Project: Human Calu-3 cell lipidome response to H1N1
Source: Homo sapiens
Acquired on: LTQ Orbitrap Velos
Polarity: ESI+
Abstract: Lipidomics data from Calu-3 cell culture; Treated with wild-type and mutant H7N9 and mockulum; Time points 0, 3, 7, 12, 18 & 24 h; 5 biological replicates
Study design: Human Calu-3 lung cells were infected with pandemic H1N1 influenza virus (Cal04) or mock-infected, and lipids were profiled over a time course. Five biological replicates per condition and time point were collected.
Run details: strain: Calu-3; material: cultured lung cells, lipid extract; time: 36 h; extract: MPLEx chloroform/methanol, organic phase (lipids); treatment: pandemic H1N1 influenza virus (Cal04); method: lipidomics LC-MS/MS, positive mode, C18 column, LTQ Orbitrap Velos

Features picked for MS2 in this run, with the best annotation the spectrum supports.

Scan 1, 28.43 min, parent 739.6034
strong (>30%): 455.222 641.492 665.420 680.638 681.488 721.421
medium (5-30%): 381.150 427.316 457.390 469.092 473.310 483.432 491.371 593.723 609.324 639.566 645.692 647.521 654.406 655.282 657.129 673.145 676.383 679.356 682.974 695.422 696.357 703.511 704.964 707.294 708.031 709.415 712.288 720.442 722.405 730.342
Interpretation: Unassigned.

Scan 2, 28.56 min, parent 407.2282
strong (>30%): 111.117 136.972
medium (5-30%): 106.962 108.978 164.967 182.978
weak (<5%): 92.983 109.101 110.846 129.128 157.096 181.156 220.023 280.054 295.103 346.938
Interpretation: Ion C20H39O4S2+, likely [M+H]+ of C20H38O4S2; structure open.
Ranked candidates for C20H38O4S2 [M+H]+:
CCCCC(CC)COC(=O)CSSCC(=O)OCC(CC)CCCC (0.14)
CC(C)CCCCCOC(=O)CSSCC(=O)OCCCCCC(C)C (0.12)
octyl 2-[(2-octoxy-2-oxoethyl)disulfanyl]acetate, CCCCCCCCOC(=O)CSSCC(=O)OCCCCCCCC (0.06)
other (0.68)
Assigned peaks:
182.978 C4H7O4S2+
164.967 C4H5O3S2+
136.972 C3H5O2S2+
111.117 C8H15+
108.978 C2H5OS2+
106.962 C2H3OS2+

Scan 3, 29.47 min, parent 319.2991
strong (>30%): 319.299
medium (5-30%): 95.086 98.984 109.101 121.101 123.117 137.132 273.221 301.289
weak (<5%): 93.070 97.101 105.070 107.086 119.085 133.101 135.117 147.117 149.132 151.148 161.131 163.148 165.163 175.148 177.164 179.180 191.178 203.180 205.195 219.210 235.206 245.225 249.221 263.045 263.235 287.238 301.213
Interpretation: The ion is C22H39O+.
Assigned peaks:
319.299 C22H39O+ (precursor)
301.289 C22H37+ (loss of H2O)
263.235 C18H31O+ (loss of C4H8)
249.221 C17H29O+ (loss of C5H10)
245.225 C18H29+ (loss of C4H10O)
235.206 C16H27O+ (loss of C6H12)
219.210 C16H27+ (loss of C6H12O)
205.195 C15H25+ (loss of C7H14O)
203.180 C15H23+ (loss of C7H16O)
179.180 C13H23+ (loss of C9H16O)
177.164 C13H21+ (loss of C9H18O)
175.148 C13H19+ (loss of C9H20O)
165.163 C12H21+ (loss of C10H18O)
163.148 C12H19+ (loss of C10H20O)
151.148 C11H19+ (loss of C11H20O)
149.132 C11H17+ (loss of C11H22O)
147.117 C11H15+ (loss of C11H24O)
137.132 C10H17+ (loss of C12H22O)
135.117 C10H15+ (loss of C12H24O)
133.101 C10H13+ (loss of C12H26O)
123.117 C9H15+ (loss of C13H24O)
121.101 C9H13+ (loss of C13H26O)
119.085 C9H11+
109.101 C8H13+
107.086 C8H11+
105.070 C8H9+
97.101 C7H13+
95.086 C7H11+
93.070 C7H9+

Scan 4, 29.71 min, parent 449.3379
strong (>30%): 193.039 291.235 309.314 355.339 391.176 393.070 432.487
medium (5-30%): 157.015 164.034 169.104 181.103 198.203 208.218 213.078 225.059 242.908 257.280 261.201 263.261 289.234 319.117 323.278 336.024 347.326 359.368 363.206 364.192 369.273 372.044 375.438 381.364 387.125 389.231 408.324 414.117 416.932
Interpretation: Unknown.

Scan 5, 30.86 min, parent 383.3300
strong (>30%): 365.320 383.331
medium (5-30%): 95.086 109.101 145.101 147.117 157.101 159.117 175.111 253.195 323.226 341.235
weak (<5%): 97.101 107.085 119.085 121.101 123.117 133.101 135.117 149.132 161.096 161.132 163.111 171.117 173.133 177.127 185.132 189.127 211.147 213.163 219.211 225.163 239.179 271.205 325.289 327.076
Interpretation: The ion is C27H43O+.
Assigned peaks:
383.331 C27H43O+ (precursor)
365.320 C27H41+ (loss of H2O)
325.289 C24H37+ (loss of C3H6O)
271.205 C19H27O+ (loss of C8H16)
253.195 C19H25+ (loss of C8H18O)
239.179 C18H23+ (loss of C9H20O)
225.163 C17H21+ (loss of C10H22O)
219.211 C16H27+ (loss of C11H16O)
213.163 C16H21+ (loss of C11H22O)
189.127 C13H17O+ (loss of C14H26)
185.132 C14H17+ (loss of C13H26O)
177.127 C12H17O+
175.111 C12H15O+
173.133 C13H17+
171.117 C13H15+
163.111 C11H15O+
161.132 C12H17+
161.096 C11H13O+
159.117 C12H15+
157.101 C12H13+
149.132 C11H17+
147.117 C11H15+
145.101 C11H13+
135.117 C10H15+
133.101 C10H13+
123.117 C9H15+
121.101 C9H13+
119.085 C9H11+
109.101 C8H13+
107.085 C8H11+
97.101 C7H13+
95.086 C7H11+

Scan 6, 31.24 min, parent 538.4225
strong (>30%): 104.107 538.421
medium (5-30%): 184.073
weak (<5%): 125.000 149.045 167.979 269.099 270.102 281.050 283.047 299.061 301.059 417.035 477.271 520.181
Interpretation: Ion C28H61NO6P+, likely [M+H]+ of C28H60NO6P; structure open.
Assigned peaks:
538.421 C28H61NO6P+ (precursor)
184.073 C5H15NO4P+
104.107 C5H14NO+

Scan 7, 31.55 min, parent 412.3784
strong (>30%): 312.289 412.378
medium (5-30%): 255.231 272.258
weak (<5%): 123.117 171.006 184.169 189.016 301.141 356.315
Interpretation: Ion C25H50NO3+, likely [M+H]+ of C25H49NO3; structure open.
Ranked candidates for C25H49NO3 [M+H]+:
CCCCCCCCCCCCCC(=O)OCCN1C(C)(C)CC(O)CC1(C)C (in silico) (0.19)
other (0.81)
Assigned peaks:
412.378 C25H50NO3+ (precursor)
356.315 C21H42NO3+ (loss of C4H8)
312.289 C19H38NO2+ (loss of C6H12O)
272.258 C16H34NO2+ (loss of C9H16O)
255.231 C16H31O2+ (loss of C9H19NO)

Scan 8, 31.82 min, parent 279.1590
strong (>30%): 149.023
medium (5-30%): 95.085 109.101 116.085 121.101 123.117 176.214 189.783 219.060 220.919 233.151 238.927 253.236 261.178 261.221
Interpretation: Ion C16H23O4+, likely [M+H]+ of C16H22O4; structure open.
Ranked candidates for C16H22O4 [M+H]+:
Dibutyl phthalate, CCCCOC(=O)c1ccccc1C(=O)OCCCC (0.30)
Diisobutyl phthalate, CC(C)COC(=O)c1ccccc1C(=O)OCC(C)C (0.05)
Octyl hydrogen phthalate, CCCCCCCCOC(=O)c1ccccc1C(=O)O (0.03)
other (0.62)
Assigned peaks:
149.023 C8H5O3+ (loss of C8H18O)
123.117 C9H15+ (loss of C7H8O4)
121.101 C9H13+ (loss of C7H10O4)
109.101 C8H13+ (loss of C8H10O4)
95.085 C7H11+ (loss of C9H12O4)

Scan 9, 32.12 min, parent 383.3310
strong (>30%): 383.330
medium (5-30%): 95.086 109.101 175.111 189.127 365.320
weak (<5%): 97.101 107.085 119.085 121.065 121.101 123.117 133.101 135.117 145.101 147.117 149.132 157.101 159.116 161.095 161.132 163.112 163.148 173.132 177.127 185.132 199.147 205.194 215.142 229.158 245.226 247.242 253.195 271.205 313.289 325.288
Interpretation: The ion is C27H43O+.
Assigned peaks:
383.330 C27H43O+ (precursor)
365.320 C27H41+ (loss of H2O)
325.288 C24H37+ (loss of C3H6O)
313.289 C23H37+ (loss of C4H6O)
271.205 C19H27O+ (loss of C8H16)
253.195 C19H25+ (loss of C8H18O)
247.242 C18H31+ (loss of C9H12O)
245.226 C18H29+ (loss of C9H14O)
229.158 C16H21O+ (loss of C11H22)
215.142 C15H19O+ (loss of C12H24)
205.194 C15H25+ (loss of C12H18O)
199.147 C15H19+ (loss of C12H24O)
189.127 C13H17O+ (loss of C14H26)
185.132 C14H17+ (loss of C13H26O)
177.127 C12H17O+
175.111 C12H15O+
173.132 C13H17+
163.148 C12H19+
163.112 C11H15O+
161.132 C12H17+
161.095 C11H13O+
159.116 C12H15+
157.101 C12H13+
149.132 C11H17+
147.117 C11H15+
145.101 C11H13+
135.117 C10H15+
133.101 C10H13+
123.117 C9H15+
121.101 C9H13+
121.065 C8H9O+
119.085 C9H11+
109.101 C8H13+
107.085 C8H11+
97.101 C7H13+
95.086 C7H11+

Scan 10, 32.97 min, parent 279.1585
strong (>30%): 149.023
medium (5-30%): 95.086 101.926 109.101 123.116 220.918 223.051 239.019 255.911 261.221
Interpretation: Ion C16H23O4+, likely [M+H]+ of C16H22O4; structure open.
Ranked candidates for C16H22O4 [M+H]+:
Dibutyl phthalate, CCCCOC(=O)c1ccccc1C(=O)OCCCC (0.29)
other (0.71)
Assigned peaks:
149.023 C8H5O3+ (loss of C8H18O)
123.116 C9H15+ (loss of C7H8O4)
109.101 C8H13+ (loss of C8H10O4)
95.086 C7H11+ (loss of C9H12O4)

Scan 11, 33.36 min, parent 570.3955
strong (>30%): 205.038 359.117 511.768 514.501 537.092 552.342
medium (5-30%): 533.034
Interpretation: Unassigned.

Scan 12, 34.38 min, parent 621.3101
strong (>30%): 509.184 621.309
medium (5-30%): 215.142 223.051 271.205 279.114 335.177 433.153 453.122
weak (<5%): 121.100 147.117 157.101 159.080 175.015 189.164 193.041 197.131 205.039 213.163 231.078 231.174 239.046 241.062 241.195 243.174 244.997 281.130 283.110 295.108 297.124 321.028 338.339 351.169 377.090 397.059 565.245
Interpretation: Ion C33H51O7P2+, likely [M+H]+ of C33H50O7P2; structure open.
Ranked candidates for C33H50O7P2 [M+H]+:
CC(C)(C)c1ccc(OP2OCC3(CO2)COP(=O)(Oc2ccc(C(C)(C)C)cc2C(C)(C)C)OC3)c(C(C)(C)C)c1 (0.30)
CC(C)(C)c1ccc(OP2(=O)OCC3(CO2)COP(=O)(c2ccc(C(C)(C)C)cc2C(C)(C)C)OC3)c(C(C)(C)C)c1 (in silico) (0.04)
other (0.66)
Assigned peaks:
621.309 C33H51O7P2+ (precursor)
565.245 C29H43O7P2+ (loss of C4H8)
509.184 C25H35O7P2+ (loss of C8H16)
453.122 C21H27O7P2+ (loss of C12H24)
433.153 C19H31O7P2+ (loss of C14H20)
397.059 C17H19O7P2+
377.090 C15H23O7P2+
335.177 C19H28O3P+
297.124 C15H22O4P+
295.108 C15H20O4P+
279.114 C15H20O3P+
271.205 C19H27O+
244.997 C5H11O7P2+
243.174 C17H23O+
241.195 C18H25+
231.078 C10H16O4P+
223.051 C11H12O3P+
215.142 C15H19O+
213.163 C16H21+
159.080 C11H11O+
147.117 C11H15+
